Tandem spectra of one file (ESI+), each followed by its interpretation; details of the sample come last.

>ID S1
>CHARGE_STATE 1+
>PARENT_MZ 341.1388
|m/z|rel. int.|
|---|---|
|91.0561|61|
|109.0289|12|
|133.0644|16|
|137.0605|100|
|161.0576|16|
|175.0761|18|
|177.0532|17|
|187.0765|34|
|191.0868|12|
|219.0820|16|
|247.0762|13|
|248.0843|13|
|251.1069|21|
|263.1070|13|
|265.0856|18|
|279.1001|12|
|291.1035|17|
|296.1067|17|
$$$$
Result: Ion formula C20H21O5+; adduct and structure open. Estimated probability 0.99. Eluted at 3.6 min.
Peaks:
296.1067: C18H16O4+•
291.1035: C19H15O3+
265.0856: C17H13O3+
263.1070: C18H15O2+
251.1069: C17H15O2+
248.0843: C17H12O2+•
247.0762: C17H11O2+
219.0820: C16H11O+
191.0868: C15H11+
187.0765: C12H11O2+
175.0761: C11H11O2+
137.0605: C8H9O2+
133.0644: C9H9O+
109.0289: C6H5O2+

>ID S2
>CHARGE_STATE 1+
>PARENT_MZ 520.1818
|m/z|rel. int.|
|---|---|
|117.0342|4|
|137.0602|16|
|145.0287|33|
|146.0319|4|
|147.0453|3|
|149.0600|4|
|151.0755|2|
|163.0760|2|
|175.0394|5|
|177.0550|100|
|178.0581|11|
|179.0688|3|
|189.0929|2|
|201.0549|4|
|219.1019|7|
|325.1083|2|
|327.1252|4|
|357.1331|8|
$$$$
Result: Ion formula C25H30NO11+; adduct and structure open. Estimated probability 0.97. Eluted at 3.6 min.
Peaks:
357.1331: C20H21O6+
327.1252: C19H19O5+
219.1019: C13H15O3+
177.0550: C10H9O3+
175.0394: C10H7O3+
149.0600: C9H9O2+
145.0287: C9H5O2+
137.0602: C8H9O2+
117.0342: C8H5O+

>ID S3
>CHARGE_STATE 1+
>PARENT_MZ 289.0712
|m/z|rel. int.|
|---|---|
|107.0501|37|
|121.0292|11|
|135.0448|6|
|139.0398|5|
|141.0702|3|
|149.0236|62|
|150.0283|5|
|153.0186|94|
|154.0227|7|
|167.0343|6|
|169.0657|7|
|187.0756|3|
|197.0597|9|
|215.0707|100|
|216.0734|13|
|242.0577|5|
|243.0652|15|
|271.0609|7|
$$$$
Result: [M+H]+, C15H12O6, O=C1c2c(O)cc(O)cc2OC(c2ccc(O)cc2)C1O, Dihydrokaempferol [level 2]. Eluted at 3.6 min.
Peaks:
271.0609: C15H11O5+
243.0652: C14H11O4+
215.0707: C13H11O3+
197.0597: C13H9O2+
169.0657: C12H9O+
167.0343: C8H7O4+
153.0186: C7H5O4+
149.0236: C8H5O3+
139.0398: C7H7O3+
135.0448: C8H7O2+
121.0292: C7H5O2+
107.0501: C7H7O+

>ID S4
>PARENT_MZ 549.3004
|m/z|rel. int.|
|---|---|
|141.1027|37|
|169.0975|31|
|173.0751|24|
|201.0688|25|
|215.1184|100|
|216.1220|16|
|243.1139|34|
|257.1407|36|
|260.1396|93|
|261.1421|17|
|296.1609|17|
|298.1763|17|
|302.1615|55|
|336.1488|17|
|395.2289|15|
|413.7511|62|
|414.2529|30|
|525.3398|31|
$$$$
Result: Unassigned. Eluted at 3.6 min.

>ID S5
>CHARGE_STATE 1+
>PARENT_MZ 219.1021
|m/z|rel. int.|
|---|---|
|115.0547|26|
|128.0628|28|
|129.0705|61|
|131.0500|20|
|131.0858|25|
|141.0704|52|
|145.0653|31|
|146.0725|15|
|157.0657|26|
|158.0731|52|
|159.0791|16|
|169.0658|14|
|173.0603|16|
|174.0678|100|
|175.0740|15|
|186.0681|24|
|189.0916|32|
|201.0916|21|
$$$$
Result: Ion formula C13H15O3+; adduct and structure open. Estimated probability 1.00. Eluted at 3.6 min.
Peaks:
201.0916: C13H13O2+
189.0916: C12H13O2+
186.0681: C12H10O2+•
174.0678: C11H10O2+•
173.0603: C11H9O2+
169.0658: C12H9O+
158.0731: C11H10O+•
157.0657: C11H9O+
146.0725: C10H10O+•
145.0653: C10H9O+
141.0704: C11H9+
131.0858: C10H11+
131.0500: C9H7O+
129.0705: C10H9+
128.0628: C10H8+•
115.0547: C9H7+

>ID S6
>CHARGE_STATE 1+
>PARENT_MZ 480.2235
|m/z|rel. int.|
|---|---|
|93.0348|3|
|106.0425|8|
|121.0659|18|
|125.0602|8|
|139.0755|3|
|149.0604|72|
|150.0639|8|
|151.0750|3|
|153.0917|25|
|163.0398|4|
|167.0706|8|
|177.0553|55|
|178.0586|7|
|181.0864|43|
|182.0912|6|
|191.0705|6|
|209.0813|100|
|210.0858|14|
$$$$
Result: Likely formula C24H30O9 ([M+NH4]+, ion C24H34NO9+). Estimated probability 0.96. Eluted at 3.7 min.
Peaks:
209.0813: C11H13O4+
191.0705: C11H11O3+
181.0864: C10H13O3+
177.0553: C10H9O3+
167.0706: C9H11O3+
153.0917: C9H13O2+
149.0604: C9H9O2+
125.0602: C7H9O2+
121.0659: C8H9O+

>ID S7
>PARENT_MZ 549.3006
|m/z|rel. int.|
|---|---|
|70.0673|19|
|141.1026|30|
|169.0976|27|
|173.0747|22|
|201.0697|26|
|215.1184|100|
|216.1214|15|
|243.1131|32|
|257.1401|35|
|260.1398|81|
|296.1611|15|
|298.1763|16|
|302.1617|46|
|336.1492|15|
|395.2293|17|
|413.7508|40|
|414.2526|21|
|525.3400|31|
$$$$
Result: Unknown. Eluted at 3.8 min.

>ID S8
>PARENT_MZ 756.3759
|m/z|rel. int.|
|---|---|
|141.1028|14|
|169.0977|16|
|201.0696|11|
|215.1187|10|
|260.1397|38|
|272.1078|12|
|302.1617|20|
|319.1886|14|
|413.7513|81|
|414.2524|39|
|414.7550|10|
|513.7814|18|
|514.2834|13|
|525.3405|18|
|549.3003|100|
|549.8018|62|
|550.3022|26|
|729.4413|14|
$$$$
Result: Unassigned. Eluted at 3.8 min.

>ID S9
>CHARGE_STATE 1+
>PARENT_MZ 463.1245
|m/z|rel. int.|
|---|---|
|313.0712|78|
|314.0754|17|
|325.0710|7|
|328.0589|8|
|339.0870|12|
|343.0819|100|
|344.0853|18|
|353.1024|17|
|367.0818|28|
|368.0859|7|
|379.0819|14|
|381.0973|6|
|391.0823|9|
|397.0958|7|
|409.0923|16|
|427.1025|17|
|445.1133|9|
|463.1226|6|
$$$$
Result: [M+H]+ of C22H22O11. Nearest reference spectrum Isoscoparin, COc1cc(-c2cc(=O)c3c(O)c(C4OC(CO)C(O)C(O)C4O)c(O)cc3o2)ccc1O; the fit is partial, so an isomer is as likely. The spectrum does not separate it from Swertiajaponin (COc1cc2oc(-c3ccc(O)c(O)c3)cc(=O)c2c(O)c1C1OC(CO)C(O)C(O)C1O). Eluted at 3.9 min.
Peaks:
463.1226: C22H23O11+ precursor
445.1133: C22H21O10+
427.1025: C22H19O9+
409.0923: C22H17O8+
391.0823: C22H15O7+
381.0973: C21H17O7+
379.0819: C21H15O7+
367.0818: C20H15O7+
353.1024: C20H17O6+
343.0819: C18H15O7+
339.0870: C19H15O6+
325.0710: C18H13O6+
313.0712: C17H13O6+

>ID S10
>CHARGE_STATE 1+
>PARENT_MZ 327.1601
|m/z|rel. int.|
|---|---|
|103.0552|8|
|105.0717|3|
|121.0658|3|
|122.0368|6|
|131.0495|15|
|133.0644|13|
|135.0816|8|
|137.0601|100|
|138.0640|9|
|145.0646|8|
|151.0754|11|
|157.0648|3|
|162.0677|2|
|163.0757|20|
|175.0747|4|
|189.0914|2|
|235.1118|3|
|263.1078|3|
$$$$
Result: Ion formula C20H23O4+; adduct and structure open. Estimated probability 1.00. Eluted at 3.9 min.
Peaks:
163.0757: C10H11O2+
151.0754: C9H11O2+
145.0646: C10H9O+
137.0601: C8H9O2+
135.0816: C9H11O+
133.0644: C9H9O+
131.0495: C9H7O+
103.0552: C8H7+
Chance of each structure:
Secoisolariciresinol, COc1cc(CC(CO)C(CO)Cc2ccc(O)c(OC)c2)ccc1O as [M+H-2H2O]+ 0.30
COc1ccc2c(c1)CC(C1COc3ccc(OC)cc3C1)CO2 as [M+H]+ 0.03
not listed 0.67

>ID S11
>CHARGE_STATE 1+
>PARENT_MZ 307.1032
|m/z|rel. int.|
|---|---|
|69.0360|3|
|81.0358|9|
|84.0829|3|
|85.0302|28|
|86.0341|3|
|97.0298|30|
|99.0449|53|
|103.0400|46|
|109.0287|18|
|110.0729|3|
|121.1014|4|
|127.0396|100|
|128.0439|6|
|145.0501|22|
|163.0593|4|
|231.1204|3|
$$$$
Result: Ion formula C12H19O9+; adduct and structure open. Estimated probability 1.00. Eluted at 4.0 min.
Peaks:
145.0501: C6H9O4+
127.0396: C6H7O3+
121.1014: C9H13+
109.0287: C6H5O2+
103.0400: C4H7O3+
99.0449: C5H7O2+
97.0298: C5H5O2+
Chance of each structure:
CC(O)(CC(=O)O)CC(=O)OCC1OC(O)C(O)C(O)C1O as [M+H-H2O]+ 0.30
OCC1=CC(O)C(O)C(OC2C(CO)OC(O)C(O)C2O)O1 as [M+H-H2O]+ 0.04
CC(=O)OCC1OC(OC2COC(=O)C2)C(O)C(O)C1O as [M+H]+ (in silico) 0.04
not listed 0.62

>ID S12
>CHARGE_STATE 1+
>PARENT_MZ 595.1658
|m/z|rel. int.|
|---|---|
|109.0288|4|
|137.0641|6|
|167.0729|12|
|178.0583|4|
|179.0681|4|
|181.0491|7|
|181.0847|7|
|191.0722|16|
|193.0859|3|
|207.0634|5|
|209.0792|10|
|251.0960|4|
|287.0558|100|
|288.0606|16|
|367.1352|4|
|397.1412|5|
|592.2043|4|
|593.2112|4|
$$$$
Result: Ion formula C27H31O15+; adduct and structure open. Likely class: Flavonoids. Estimated probability 1.00. Eluted at 4.0 min.
Peaks:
287.0558: C15H11O6+
109.0288: C6H5O2+

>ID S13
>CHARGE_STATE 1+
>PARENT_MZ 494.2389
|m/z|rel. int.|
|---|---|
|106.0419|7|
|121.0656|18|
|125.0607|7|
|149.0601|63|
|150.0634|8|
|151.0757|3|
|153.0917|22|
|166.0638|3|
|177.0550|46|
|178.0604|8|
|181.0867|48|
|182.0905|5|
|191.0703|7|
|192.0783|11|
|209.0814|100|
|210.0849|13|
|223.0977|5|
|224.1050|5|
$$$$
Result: Likely formula C25H32O9 ([M+NH4]+, ion C25H36NO9+). Estimated probability 0.98. Eluted at 4.1 min.
Peaks:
223.0977: C12H15O4+
209.0814: C11H13O4+
192.0783: C11H12O3+•
191.0703: C11H11O3+
181.0867: C10H13O3+
177.0550: C10H9O3+
153.0917: C9H13O2+
149.0601: C9H9O2+
125.0607: C7H9O2+
121.0656: C8H9O+
Chance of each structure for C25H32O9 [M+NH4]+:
COc1cc(C(OC(C)=O)C(C)Oc2c(OC)cc(C=CCO)cc2OC)cc(OC)c1OC 0.12
not listed 0.88

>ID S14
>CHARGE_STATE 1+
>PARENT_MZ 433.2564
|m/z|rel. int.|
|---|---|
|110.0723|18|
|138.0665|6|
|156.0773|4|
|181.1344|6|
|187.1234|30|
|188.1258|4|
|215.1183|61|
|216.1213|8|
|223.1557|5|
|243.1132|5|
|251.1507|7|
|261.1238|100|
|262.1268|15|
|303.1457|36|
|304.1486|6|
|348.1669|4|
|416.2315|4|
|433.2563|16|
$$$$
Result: Likely formula C21H32N6O4 ([M+H]+, ion C21H33N6O4+). Estimated probability 0.91. Eluted at 4.2 min.
Peaks:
433.2563: C21H33N6O4+ precursor
348.1669: C16H22N5O4+
303.1457: C15H19N4O3+
261.1238: C14H17N2O3+
251.1507: C12H19N4O2+
243.1132: C14H15N2O2+
223.1557: C11H19N4O+
215.1183: C13H15N2O+
187.1234: C12H15N2+
181.1344: C10H17N2O+
156.0773: C6H10N3O2+
138.0665: C6H8N3O+
110.0723: C5H8N3+

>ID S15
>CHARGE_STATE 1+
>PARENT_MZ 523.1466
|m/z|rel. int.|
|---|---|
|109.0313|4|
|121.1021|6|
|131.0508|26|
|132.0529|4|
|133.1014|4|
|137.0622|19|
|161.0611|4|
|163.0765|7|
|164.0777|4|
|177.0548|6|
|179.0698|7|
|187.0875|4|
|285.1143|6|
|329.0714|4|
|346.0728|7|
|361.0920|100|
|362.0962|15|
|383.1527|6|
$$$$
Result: Ion formula C24H27O13+; adduct and structure open. Estimated probability 0.99. Eluted at 4.2 min.
Peaks:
361.0920: C18H17O8+
285.1143: C17H17O4+
177.0548: C10H9O3+
163.0765: C10H11O2+
161.0611: C10H9O2+
121.1021: C9H13+

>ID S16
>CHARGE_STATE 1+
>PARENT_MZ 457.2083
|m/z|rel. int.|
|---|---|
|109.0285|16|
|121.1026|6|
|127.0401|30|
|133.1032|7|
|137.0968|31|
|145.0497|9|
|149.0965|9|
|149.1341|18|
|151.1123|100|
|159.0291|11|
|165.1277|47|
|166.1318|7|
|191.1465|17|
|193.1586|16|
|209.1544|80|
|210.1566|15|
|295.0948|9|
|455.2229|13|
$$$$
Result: Likely formula C22H32O10 ([M+H]+, ion C22H33O10+). Estimated probability 0.93. Eluted at 4.2 min.
Peaks:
209.1544: C13H21O2+
193.1586: C13H21O+
165.1277: C11H17O+
159.0291: C6H7O5+
151.1123: C10H15O+
149.1341: C11H17+
149.0965: C10H13O+
145.0497: C6H9O4+
137.0968: C9H13O+
127.0401: C6H7O3+
121.1026: C9H13+
109.0285: C6H5O2+
Chance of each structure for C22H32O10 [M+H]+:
CC1=CC(=O)CC(C)(C)C1C=CC(C)OC1OC(COC(=O)CC(=O)O)C(O)C(O)C1O (in silico) 0.15
not listed 0.85

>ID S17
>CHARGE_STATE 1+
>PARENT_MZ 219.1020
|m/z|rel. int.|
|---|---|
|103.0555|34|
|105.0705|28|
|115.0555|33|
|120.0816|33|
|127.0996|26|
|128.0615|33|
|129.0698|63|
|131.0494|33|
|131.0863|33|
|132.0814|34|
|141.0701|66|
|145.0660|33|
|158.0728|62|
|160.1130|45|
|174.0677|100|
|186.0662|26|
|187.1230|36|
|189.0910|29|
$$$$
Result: The ion is best explained as C13H15O3+. Eluted at 4.3 min.
Peaks:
189.0910: C12H13O2+
174.0677: C11H10O2+•
158.0728: C11H10O+•
145.0660: C10H9O+
141.0701: C11H9+
131.0863: C10H11+
131.0494: C9H7O+
129.0698: C10H9+
115.0555: C9H7+
105.0705: C8H9+
103.0555: C8H7+

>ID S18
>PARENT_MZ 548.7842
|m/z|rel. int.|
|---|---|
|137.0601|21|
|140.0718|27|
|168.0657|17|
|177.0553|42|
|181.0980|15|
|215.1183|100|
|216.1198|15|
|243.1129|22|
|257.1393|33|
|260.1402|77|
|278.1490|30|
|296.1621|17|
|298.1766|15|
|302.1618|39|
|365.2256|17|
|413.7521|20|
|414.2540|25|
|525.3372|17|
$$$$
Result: Not annotated. Eluted at 4.3 min.

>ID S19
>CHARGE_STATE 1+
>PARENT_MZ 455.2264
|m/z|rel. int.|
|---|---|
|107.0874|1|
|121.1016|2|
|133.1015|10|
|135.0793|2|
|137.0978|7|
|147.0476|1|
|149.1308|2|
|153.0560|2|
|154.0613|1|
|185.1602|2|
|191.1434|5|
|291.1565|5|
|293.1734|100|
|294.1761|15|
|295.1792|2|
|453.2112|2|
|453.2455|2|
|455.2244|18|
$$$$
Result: Likely formula C21H36O9 ([M+Na]+, ion C21H36NaO9+). Estimated probability 0.95. Eluted at 4.3 min.
Peaks:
455.2244: C21H36NaO9+ precursor
293.1734: C15H26NaO4+
291.1565: C15H24NaO4+
191.1434: C13H19O+
133.1015: C10H13+

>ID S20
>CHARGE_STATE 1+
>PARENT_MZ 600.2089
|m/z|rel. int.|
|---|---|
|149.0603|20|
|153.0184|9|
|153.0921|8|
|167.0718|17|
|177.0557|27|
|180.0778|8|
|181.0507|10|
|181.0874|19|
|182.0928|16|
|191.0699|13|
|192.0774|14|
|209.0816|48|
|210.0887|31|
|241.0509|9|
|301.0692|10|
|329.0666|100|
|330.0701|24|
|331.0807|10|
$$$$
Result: Likely formula C30H30O12 ([M+NH4]+, ion C30H34NO12+). Estimated probability 0.91. Eluted at 4.6 min.
Peaks:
329.0666: C17H13O7+
241.0509: C14H9O4+
210.0887: C11H14O4+•
209.0816: C11H13O4+
181.0874: C10H13O3+
181.0507: C9H9O4+
177.0557: C10H9O3+
167.0718: C9H11O3+
153.0921: C9H13O2+
153.0184: C7H5O4+
149.0603: C9H9O2+
Chance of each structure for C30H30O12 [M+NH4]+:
COc1cc(C(OC)C(COC(C)=O)Oc2c(OC)cc(-c3cc(=O)c4c(O)cc(O)cc4o3)cc2OC)ccc1O 0.11
not listed 0.89

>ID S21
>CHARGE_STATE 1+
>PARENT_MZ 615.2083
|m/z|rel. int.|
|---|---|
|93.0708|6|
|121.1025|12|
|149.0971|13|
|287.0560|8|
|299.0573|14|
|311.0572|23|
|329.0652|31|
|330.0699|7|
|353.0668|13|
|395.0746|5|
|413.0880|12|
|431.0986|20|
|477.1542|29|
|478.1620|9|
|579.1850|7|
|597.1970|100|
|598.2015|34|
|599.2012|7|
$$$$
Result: Likely formula C31H34O13 ([M+H]+, ion C31H35O13+). Estimated probability 0.96. Eluted at 4.6 min.
Peaks:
597.1970: C31H33O12+
477.1542: C27H25O8+
431.0986: C21H19O10+
413.0880: C21H17O9+
353.0668: C19H13O7+
311.0572: C17H11O6+
299.0573: C16H11O6+
287.0560: C15H11O6+
149.0971: C10H13O+
121.1025: C9H13+
93.0708: C7H9+

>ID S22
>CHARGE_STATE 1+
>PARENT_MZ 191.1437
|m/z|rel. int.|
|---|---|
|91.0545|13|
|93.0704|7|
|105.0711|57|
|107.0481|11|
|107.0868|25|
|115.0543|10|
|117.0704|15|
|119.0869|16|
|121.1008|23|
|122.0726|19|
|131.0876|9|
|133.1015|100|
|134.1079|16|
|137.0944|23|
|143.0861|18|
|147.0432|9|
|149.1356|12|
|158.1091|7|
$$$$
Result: Ion formula C13H19O+; adduct and structure open. Estimated probability 1.00. Eluted at 4.6 min.
Peaks:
143.0861: C11H11+
133.1015: C10H13+
122.0726: C8H10O+•
121.1008: C9H13+
119.0869: C9H11+
117.0704: C9H9+
107.0868: C8H11+
105.0711: C8H9+
93.0704: C7H9+
91.0545: C7H7+

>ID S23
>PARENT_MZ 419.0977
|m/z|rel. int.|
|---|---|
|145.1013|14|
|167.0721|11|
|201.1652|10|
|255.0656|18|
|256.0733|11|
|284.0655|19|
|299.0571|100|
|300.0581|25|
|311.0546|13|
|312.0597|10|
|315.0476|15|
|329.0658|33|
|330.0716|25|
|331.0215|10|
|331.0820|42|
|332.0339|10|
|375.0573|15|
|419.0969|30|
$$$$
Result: No annotation. Eluted at 4.7 min.

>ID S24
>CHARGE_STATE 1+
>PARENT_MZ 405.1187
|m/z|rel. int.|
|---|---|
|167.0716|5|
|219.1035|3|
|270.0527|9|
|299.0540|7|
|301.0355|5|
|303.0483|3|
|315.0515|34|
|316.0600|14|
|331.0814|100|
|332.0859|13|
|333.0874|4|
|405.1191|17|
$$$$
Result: Likely formula C20H20O9 ([M+H]+, ion C20H21O9+). Estimated probability 0.91. Eluted at 4.7 min.
Peaks:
405.1191: C20H21O9+ precursor
331.0814: C17H15O7+
316.0600: C16H12O7+•
315.0515: C16H11O7+
301.0355: C15H9O7+
167.0716: C9H11O3+

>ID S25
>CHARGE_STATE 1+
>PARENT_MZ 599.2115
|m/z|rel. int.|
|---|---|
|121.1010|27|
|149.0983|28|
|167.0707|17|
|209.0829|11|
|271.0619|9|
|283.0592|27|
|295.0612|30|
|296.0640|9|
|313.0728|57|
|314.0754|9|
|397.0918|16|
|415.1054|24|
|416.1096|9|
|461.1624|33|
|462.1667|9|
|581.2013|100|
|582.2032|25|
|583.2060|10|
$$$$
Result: Likely formula C31H34O12 ([M+H]+, ion C31H35O12+). Estimated probability 0.94. Eluted at 4.8 min.
Peaks:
581.2013: C31H33O11+
461.1624: C27H25O7+
415.1054: C21H19O9+
397.0918: C21H17O8+
313.0728: C17H13O6+
295.0612: C17H11O5+
271.0619: C15H11O5+
167.0707: C9H11O3+
121.1010: C9H13+

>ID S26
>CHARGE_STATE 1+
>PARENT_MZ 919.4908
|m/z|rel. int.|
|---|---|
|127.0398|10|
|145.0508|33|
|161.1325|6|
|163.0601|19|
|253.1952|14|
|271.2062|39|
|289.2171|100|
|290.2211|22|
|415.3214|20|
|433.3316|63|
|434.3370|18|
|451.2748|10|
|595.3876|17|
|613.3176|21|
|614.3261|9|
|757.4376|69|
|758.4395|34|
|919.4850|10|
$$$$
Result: Ion formula C45H75O19+; adduct and structure open. Estimated probability 0.95. Eluted at 4.9 min.
Peaks:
919.4850: C45H75O19+ precursor
757.4376: C39H65O14+
595.3876: C33H55O9+
433.3316: C27H45O4+
415.3214: C27H43O3+
289.2171: C19H29O2+
271.2062: C19H27O+
253.1952: C19H25+
163.0601: C6H11O5+
161.1325: C12H17+
145.0508: C6H9O4+
127.0398: C6H7O3+

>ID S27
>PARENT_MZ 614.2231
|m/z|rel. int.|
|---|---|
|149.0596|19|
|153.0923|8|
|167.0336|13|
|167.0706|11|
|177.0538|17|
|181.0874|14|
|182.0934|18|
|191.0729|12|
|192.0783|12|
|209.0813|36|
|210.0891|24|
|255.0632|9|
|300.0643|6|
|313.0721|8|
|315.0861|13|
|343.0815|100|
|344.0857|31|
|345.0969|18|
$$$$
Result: No confident match or formula. Eluted at 5.1 min.

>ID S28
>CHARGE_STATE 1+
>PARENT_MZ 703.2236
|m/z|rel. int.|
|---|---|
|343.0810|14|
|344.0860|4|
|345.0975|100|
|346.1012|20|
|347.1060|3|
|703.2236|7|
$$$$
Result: Ion formula C34H39O16+; adduct and structure open. Estimated probability 0.97. Eluted at 5.2 min.
Peaks:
703.2236: C34H39O16+ precursor
345.0975: C18H17O7+
343.0810: C18H15O7+

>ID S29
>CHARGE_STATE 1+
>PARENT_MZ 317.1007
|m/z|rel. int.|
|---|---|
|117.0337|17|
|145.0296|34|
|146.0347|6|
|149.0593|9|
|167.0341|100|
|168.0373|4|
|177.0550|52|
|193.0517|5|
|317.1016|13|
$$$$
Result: Likely formula C17H16O6 ([M+H]+, ion C17H17O6+). Estimated probability 0.98. Eluted at 5.8 min.
Peaks:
317.1016: C17H17O6+ precursor
177.0550: C10H9O3+
167.0341: C8H7O4+
145.0296: C9H5O2+
117.0337: C8H5O+
Chance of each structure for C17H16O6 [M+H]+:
COc1cc(O)c(C(=O)C=Cc2ccc(O)c(OC)c2)c(O)c1 0.10
Eriodictyol 7,3'-dimethyl ether, COc1cc(O)c2c(c1)OC(c1ccc(O)c(OC)c1)CC2=O 0.08
not listed 0.82

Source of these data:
Source given for the study: food metagenome
MS platform: maXis
Setting: solid material, frozen
Material: Fruit_or_vegetable_smoothie_mixtures_NFS
Extract: ethanol-water (19:1)
Food category: food_source_plant
Method: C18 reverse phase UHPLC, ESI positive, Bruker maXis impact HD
Data set: GFOP - Food - Beverage - Data set 1
